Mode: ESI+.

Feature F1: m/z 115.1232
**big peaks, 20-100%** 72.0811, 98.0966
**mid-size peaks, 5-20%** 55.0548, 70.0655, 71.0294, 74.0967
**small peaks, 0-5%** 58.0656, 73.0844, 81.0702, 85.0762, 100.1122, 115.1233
Ion formula C6H15N2+; adduct and structure open. Estimated probability 1.00. Observed at 3.7 min.
Annotated peaks: 115.1233 = C6H15N2+ precursor | 98.0966 = C6H12N+ (loss of NH3) | 74.0967 = C4H12N+ (loss of C2H3N) | 72.0811 = C4H10N+ (loss of C2H5N) | 70.0655 = C4H8N+ (loss of C2H7N) | 55.0548 = C4H7+ (loss of C2H8N2)

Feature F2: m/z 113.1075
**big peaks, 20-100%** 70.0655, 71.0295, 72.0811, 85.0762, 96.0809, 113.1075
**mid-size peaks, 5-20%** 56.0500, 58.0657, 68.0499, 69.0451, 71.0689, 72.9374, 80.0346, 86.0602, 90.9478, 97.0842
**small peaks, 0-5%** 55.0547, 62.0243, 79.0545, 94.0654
Ion formula C6H13N2+; adduct and structure open. Estimated probability 1.00. Observed at 3.7 min.
Annotated peaks: 113.1075 = C6H13N2+ precursor | 96.0809 = C6H10N+ (loss of NH3) | 85.0762 = C4H9N2+ (loss of C2H4) | 72.0811 = C4H10N+ (loss of C2H3N) | 70.0655 = C4H8N+ (loss of C2H5N) | 69.0451 = C3H5N2+ (loss of C3H8) | 68.0499 = C4H6N+ (loss of C2H7N) | 58.0657 = C3H8N+ (loss of C3H5N) | 56.0500 = C3H6N+ (loss of C3H7N)

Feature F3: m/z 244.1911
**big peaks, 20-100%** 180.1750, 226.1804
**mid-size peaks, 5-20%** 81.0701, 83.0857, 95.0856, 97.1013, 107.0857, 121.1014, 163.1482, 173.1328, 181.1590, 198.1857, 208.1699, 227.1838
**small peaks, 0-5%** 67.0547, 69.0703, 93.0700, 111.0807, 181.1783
C13H26NO3+; most likely C13H25NO3 as [M+H]+. No structure assigned. Estimated probability 0.98. Observed at 3.8 min.
Annotated peaks: 226.1804 = C13H24NO2+ (loss of H2O) | 208.1699 = C13H22NO+ (loss of 2 H2O) | 198.1857 = C12H24NO+ (loss of CH2O2) | 181.1590 = C12H21O+ (loss of CH5NO2) | 180.1750 = C12H22N+ (loss of CH2O2 + H2O) | 173.1328 = C13H17+ (loss of H9NO3) | 163.1482 = C12H19+ (loss of CH7NO3) | 121.1014 = C9H13+ | 107.0857 = C8H11+ | 97.1013 = C7H13+ | 95.0856 = C7H11+ | 83.0857 = C6H11+ | 81.0701 = C6H9+
Ranked candidates for C13H25NO3 [M+H]+: 21% 13-amino-13-oxotridecanoic acid, NC(=O)CCCCCCCCCCCC(=O)O (in silico) | 79% other

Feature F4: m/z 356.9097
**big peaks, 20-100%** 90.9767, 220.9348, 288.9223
Not annotated. Observed at 4.0 min.

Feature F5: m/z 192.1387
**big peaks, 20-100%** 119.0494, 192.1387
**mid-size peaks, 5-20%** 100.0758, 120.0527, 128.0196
Ion formula C12H18NO+; adduct and structure open. Estimated probability 1.00. Observed at 4.0 min.
Annotated peaks: 192.1387 = C12H18NO+ precursor | 119.0494 = C8H7O+ (loss of C4H11N) | 100.0758 = C5H10NO+ (loss of C7H8)

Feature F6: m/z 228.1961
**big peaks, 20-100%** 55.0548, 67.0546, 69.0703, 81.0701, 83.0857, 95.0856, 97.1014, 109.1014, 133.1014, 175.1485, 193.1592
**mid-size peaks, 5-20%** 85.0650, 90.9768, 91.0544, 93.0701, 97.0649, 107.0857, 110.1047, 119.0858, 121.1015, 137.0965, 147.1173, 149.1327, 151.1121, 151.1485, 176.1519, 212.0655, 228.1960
Ion formula C13H26NO2+; adduct and structure open. Estimated probability 1.00. Observed at 4.1 min.
Annotated peaks: 228.1960 = C13H26NO2+ precursor | 193.1592 = C13H21O+ (loss of H2O + NH3) | 175.1485 = C13H19+ (loss of 2 H2O + NH3) | 151.1485 = C11H19+ (loss of C2H7NO2) | 151.1121 = C10H15O+ (loss of C3H11NO) | 149.1327 = C11H17+ (loss of C2H9NO2) | 147.1173 = C11H15+ (loss of C2H11NO2) | 133.1014 = C10H13+ (loss of C3H13NO2) | 121.1015 = C9H13+ | 119.0858 = C9H11+ | 109.1014 = C8H13+ | 107.0857 = C8H11+ | 97.1014 = C7H13+ | 97.0649 = C6H9O+ | 95.0856 = C7H11+ | 93.0701 = C7H9+ | 91.0544 = C7H7+ | 85.0650 = C5H9O+ | 83.0857 = C6H11+ | 81.0701 = C6H9+ | 69.0703 = C5H9+ | 67.0546 = C5H7+ | 55.0548 = C4H7+

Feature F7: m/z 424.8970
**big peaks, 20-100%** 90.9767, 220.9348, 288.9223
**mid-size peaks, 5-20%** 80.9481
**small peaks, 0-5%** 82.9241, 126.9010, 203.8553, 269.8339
Unknown. Observed at 4.1 min.

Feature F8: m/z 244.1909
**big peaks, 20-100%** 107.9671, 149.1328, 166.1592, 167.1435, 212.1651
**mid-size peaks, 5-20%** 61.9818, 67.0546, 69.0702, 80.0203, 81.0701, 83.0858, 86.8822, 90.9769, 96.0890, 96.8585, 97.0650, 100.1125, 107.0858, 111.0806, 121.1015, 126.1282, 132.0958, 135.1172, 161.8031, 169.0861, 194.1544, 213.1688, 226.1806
C13H26NO3+; most likely C13H25NO3 as [M+H]+. No structure assigned. Estimated probability 0.84. Observed at 4.2 min.
Annotated peaks: 226.1806 = C13H24NO2+ (loss of H2O) | 212.1651 = C12H22NO2+ (loss of CH4O) | 194.1544 = C12H20NO+ (loss of CH6O2) | 167.1435 = C11H19O+ (loss of C2H7NO2) | 166.1592 = C11H20N+ (loss of C2H6O3) | 149.1328 = C11H17+ (loss of C2H9NO3) | 135.1172 = C10H15+ | 126.1282 = C8H16N+ | 121.1015 = C9H13+ | 111.0806 = C7H11O+ | 107.0858 = C8H11+ | 100.1125 = C6H14N+ | 97.0650 = C6H9O+ | 83.0858 = C6H11+ | 81.0701 = C6H9+ | 69.0702 = C5H9+ | 67.0546 = C5H7+

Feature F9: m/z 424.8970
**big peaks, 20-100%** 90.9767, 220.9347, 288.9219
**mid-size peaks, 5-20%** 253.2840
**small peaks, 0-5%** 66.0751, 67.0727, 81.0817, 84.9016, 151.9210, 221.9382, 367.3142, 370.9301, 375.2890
Not annotated. Observed at 4.3 min.

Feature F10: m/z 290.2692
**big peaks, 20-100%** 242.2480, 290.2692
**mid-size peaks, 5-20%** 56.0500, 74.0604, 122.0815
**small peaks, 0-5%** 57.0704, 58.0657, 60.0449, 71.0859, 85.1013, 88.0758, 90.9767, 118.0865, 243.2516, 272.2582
Ion formula C16H36NO3+; adduct and structure open. Estimated probability 0.99. Observed at 4.3 min.
Annotated peaks: 290.2692 = C16H36NO3+ precursor | 272.2582 = C16H34NO2+ (loss of H2O) | 242.2480 = C15H32NO+ (loss of CH4O2) | 122.0815 = C4H12NO3+ | 118.0865 = C5H12NO2+ | 88.0758 = C4H10NO+ | 85.1013 = C6H13+ | 74.0604 = C3H8NO+ | 71.0859 = C5H11+ | 58.0657 = C3H8N+ | 57.0704 = C4H9+ | 56.0500 = C3H6N+

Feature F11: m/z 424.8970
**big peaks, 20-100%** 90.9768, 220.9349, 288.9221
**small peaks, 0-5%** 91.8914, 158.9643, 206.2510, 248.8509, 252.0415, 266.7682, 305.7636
No confident match or formula. Observed at 4.5 min.

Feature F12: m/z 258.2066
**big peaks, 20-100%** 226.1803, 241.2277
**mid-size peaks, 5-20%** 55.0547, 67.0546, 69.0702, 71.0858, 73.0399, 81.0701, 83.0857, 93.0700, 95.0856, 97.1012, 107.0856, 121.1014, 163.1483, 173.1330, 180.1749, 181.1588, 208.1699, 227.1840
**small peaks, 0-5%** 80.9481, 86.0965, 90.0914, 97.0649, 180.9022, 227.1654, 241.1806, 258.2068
C14H28NO3+; most likely C14H27NO3 as [M+H]+. No structure assigned. Estimated probability 0.93. Observed at 4.5 min.
Annotated peaks: 258.2068 = C14H28NO3+ precursor | 226.1803 = C13H24NO2+ (loss of CH4O) | 208.1699 = C13H22NO+ (loss of CH6O2) | 181.1588 = C12H21O+ (loss of C2H7NO2) | 180.1749 = C12H22N+ (loss of C2H6O3) | 173.1330 = C13H17+ (loss of CH11NO3) | 163.1483 = C12H19+ (loss of C2H9NO3) | 121.1014 = C9H13+ | 107.0856 = C8H11+ | 97.1012 = C7H13+ | 97.0649 = C6H9O+ | 95.0856 = C7H11+ | 93.0700 = C7H9+ | 90.0914 = C4H12NO+ | 83.0857 = C6H11+ | 81.0701 = C6H9+ | 71.0858 = C5H11+ | 69.0702 = C5H9+ | 67.0546 = C5H7+ | 55.0547 = C4H7+

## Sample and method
Acquired on: Q Exactive
Run type: blank
Project: U19 T1000 Serum Untargeted Metabolomics
Accession: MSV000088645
